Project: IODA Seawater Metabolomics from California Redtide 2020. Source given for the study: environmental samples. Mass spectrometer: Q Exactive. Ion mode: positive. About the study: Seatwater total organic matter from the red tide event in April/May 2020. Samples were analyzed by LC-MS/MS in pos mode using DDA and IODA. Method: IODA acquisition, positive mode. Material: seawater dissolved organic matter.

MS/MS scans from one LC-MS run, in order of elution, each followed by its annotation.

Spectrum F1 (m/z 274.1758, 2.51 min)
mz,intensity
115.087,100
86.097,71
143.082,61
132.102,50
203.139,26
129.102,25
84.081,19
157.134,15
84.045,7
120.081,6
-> Ion C12H24N3O4+, likely [M+H]+ of C12H23N3O4; structure open.
Ranked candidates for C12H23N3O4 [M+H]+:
- Ala-Ala-Leu, CC(C)CC(NC(=O)C(C)NC(=O)C(C)N)C(=O)O (19%)
- Ala-Ala-Ile, CCC(C)C(NC(=O)C(C)NC(=O)C(C)N)C(=O)O (14%)
- none of these (67%)
Peak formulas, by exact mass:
- 203.139 = C9H19N2O3+ (C3H5NO lost)
- 157.134 = C8H17N2O+
- 143.082 = C6H11N2O2+
- 132.102 = C6H14NO2+
- 129.102 = C6H13N2O+
- 120.081 = C8H10N+
- 115.087 = C5H11N2O+
- 86.097 = C5H12N+
- 84.081 = C5H10N+
- 84.045 = C4H6NO+

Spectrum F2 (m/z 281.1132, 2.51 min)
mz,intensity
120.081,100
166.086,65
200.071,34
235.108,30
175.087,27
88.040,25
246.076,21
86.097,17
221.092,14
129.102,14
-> Level 2: Asp-Phe | C13H16N2O5 | [M+H]+ | NC(CC(=O)O)C(O)=NC(Cc1ccccc1)C(=O)O. Class: Organic acids and derivatives > Carboxylic acids and derivatives.
Peak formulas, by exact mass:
- 246.076 = C13H12NO4+ (H2O + NH3 lost)
- 235.108 = C12H15N2O3+ (CH2O2 lost)
- 221.092 = C11H13N2O3+ (C2H4O2 lost)
- 200.071 = C12H10NO2+ (CH7NO3 lost)
- 175.087 = C10H11N2O+
- 166.086 = C9H12NO2+
- 120.081 = C8H10N+ phenylalanine immonium
- 88.040 = C3H6NO2+

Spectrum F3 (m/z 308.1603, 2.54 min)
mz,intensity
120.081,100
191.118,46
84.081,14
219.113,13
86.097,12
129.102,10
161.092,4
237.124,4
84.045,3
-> Ion C15H22N3O4+, likely [M+H]+ of C15H21N3O4; structure open. Class: Polypeptides.
Ranked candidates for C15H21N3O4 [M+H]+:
- Phe-Ala-Ala, CC(NC(=O)C(C)NC(=O)C(N)Cc1ccccc1)C(=O)O (45%)
- H-Ala-Phe-Ala-OH, CC(N)C(=O)NC(Cc1ccccc1)C(=O)NC(C)C(=O)O (4%)
- none of these (51%)
Peak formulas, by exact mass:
- 237.124 = C12H17N2O3+ (C3H5NO lost)
- 219.113 = C12H15N2O2+ (C3H7NO2 lost)
- 191.118 = C11H15N2O+
- 161.092 = C6H13N2O3+
- 129.102 = C6H13N2O+
- 120.081 = C8H10N+
- 86.097 = C5H12N+
- 84.081 = C5H10N+

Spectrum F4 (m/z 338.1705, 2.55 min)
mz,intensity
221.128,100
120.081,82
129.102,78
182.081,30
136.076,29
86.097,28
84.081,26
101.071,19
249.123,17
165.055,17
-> Ion C16H24N3O5+, likely [M+H]+ of C16H23N3O5; structure open.
Peak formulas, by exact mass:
- 249.123 = C13H17N2O3+ (C3H7NO2 lost)
- 221.128 = C12H17N2O2+
- 182.081 = C9H12NO3+
- 165.055 = C9H9O3+
- 136.076 = C8H10NO+
- 129.102 = C6H13N2O+
- 120.081 = C8H10N+
- 101.071 = C4H9N2O+
- 86.097 = C5H12N+
- 84.081 = C5H10N+

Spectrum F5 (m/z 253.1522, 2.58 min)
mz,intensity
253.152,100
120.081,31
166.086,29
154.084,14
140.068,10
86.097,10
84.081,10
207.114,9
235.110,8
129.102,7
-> Ion C11H22N2NaO3+, likely [M+Na]+ of C11H22N2O3; structure open. Class: Carboxylic acids and derivatives.
Peak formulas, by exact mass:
- 253.152 = precursor
- 166.086 = C9H12NO2+ (C2H10NNaO lost)
- 154.084 = C6H13NNaO2+ (C5H9NO lost)
- 140.068 = C5H11NNaO2+
- 129.102 = C6H13N2O+
- 120.081 = C8H10N+
- 86.097 = C5H12N+
- 84.081 = C5H10N+

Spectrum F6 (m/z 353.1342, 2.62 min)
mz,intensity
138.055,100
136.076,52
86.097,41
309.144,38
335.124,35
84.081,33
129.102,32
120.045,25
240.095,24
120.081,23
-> Ion C16H21N2O7+, likely [M+H]+ of C16H20N2O7; structure open.
Peak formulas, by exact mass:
- 335.124 = C16H19N2O6+ (H2O lost)
- 309.144 = C15H21N2O5+ (CO2 lost)
- 138.055 = C7H8NO2+
- 136.076 = C8H10NO+
- 129.102 = C6H13N2O+
- 120.081 = C8H10N+
- 120.045 = C7H6NO+
- 86.097 = C5H12N+
- 84.081 = C5H10N+

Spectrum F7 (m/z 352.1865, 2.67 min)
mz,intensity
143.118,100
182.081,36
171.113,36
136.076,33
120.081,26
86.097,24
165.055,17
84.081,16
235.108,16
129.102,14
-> Ion C17H26N3O5+, likely [M+H]+ of C17H25N3O5; structure open.
Peak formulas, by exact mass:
- 235.108 = C12H15N2O3+
- 182.081 = C9H12NO3+
- 171.113 = C8H15N2O2+
- 165.055 = C9H9O3+
- 143.118 = C7H15N2O+
- 136.076 = C8H10NO+
- 129.102 = C6H13N2O+
- 120.081 = C8H10N+
- 86.097 = C5H12N+
- 84.081 = C5H10N+

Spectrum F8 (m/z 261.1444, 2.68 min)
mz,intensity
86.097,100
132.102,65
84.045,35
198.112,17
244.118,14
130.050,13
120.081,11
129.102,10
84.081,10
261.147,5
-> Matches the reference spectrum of gamma-Glutamylleucine. Formula C11H20N2O5, ion [M+H]+, structure CC(C)CC(NC(=O)CCC(N)C(=O)O)C(=O)O. Regioisomers cannot be ruled out by MS2.
Peak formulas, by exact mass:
- 261.147 = precursor
- 244.118 = C11H18NO5+ (NH3 lost)
- 198.112 = C10H16NO3+ (CH5NO2 lost)
- 132.102 = C6H14NO2+
- 130.050 = C5H8NO3+
- 86.097 = C5H12N+
- 84.045 = C4H6NO+
